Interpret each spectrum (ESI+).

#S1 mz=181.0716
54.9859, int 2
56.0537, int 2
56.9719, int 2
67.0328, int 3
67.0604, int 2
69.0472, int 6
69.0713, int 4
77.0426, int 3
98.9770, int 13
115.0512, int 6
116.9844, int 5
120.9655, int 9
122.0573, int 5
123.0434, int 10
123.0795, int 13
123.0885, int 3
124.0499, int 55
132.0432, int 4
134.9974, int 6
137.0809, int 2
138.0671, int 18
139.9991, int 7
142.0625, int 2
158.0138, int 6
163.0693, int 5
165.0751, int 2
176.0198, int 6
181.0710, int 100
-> Likely formula C7H8N4O2 ([M+H]+, ion C7H9N4O2+). Class: Imidazopyrimidines. Confidence 0.93. Retention time: 25 s.
Structure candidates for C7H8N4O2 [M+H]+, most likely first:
- Theophylline, Cn1c(=O)c2[nH]cnc2n(C)c1=O 0.42
- Paraxanthine, Cn1c(O)nc2ncn(C)c2c1=O 0.17
- Theobromine, Cn1cnc2c1c(=O)[nH]c(=O)n2C 0.04
- 3,7-dimethyl-9H-purine-6,8-dione, Cn1cnc(=O)c2c1[nH]c(=O)n2C 0.03
- none of these 0.34
Annotated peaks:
- m/z 181.0710 precursor
- m/z 138.0671 C6H8N3O+ loss of HNCO
- m/z 124.0499 C5H6N3O+ loss of C2H3NO
- m/z 123.0795 C6H9N3+•
- m/z 115.0512 C4H7N2O2+ loss of C3H2N2

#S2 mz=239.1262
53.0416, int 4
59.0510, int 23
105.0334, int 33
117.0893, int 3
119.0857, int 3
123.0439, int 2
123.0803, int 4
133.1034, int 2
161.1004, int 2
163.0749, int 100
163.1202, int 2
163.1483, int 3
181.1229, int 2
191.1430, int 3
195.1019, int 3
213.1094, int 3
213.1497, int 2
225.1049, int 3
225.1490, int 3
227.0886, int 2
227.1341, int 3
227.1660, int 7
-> Likely formula C13H18O4 ([M+H]+, ion C13H19O4+). Class: Benzene and substituted derivatives. Confidence 0.93. Retention time: 31 s.
Structure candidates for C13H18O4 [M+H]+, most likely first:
- 1-(2-hydroxypropoxy)propan-2-yl benzoate, CC(O)COCC(C)OC(=O)c1ccccc1 0.13
- 1-(1-hydroxypropan-2-yloxy)propan-2-yl benzoate, CC(CO)OCC(C)OC(=O)c1ccccc1 0.05
- 2-(2-hydroxypropoxy)propyl benzoate, CC(O)COC(C)COC(=O)c1ccccc1 0.03
- 3-(3-hydroxypropoxy)propyl benzoate, O=C(OCCCOCCCO)c1ccccc1 0.03
- none of these 0.76
Annotated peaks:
- m/z 163.0749 C10H11O2+ loss of C3H8O2
- m/z 123.0803 C8H11O+
- m/z 105.0334 C7H5O+

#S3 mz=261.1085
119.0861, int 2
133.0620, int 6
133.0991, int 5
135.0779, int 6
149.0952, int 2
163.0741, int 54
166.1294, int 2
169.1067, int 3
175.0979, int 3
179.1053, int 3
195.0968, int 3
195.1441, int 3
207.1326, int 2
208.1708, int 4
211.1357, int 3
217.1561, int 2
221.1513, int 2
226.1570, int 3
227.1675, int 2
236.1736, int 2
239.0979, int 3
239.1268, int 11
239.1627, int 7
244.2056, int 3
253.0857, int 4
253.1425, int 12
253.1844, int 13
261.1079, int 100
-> Likely formula C13H18O4 ([M+Na]+, ion C13H18NaO4+). Class: Benzene and substituted derivatives. This ion alone may not settle the call. Confidence 0.91. Retention time: 31 s.
Annotated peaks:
- m/z 261.1079 precursor
- m/z 163.0741 C10H11O2+ loss of C3H7NaO2
- m/z 149.0952 C10H13O+
- m/z 135.0779 C7H12NaO+
- m/z 133.0620 C7H10NaO+
- m/z 119.0861 C9H11+

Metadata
Run type: pooled QC
Method: QTOF positive mode
Study: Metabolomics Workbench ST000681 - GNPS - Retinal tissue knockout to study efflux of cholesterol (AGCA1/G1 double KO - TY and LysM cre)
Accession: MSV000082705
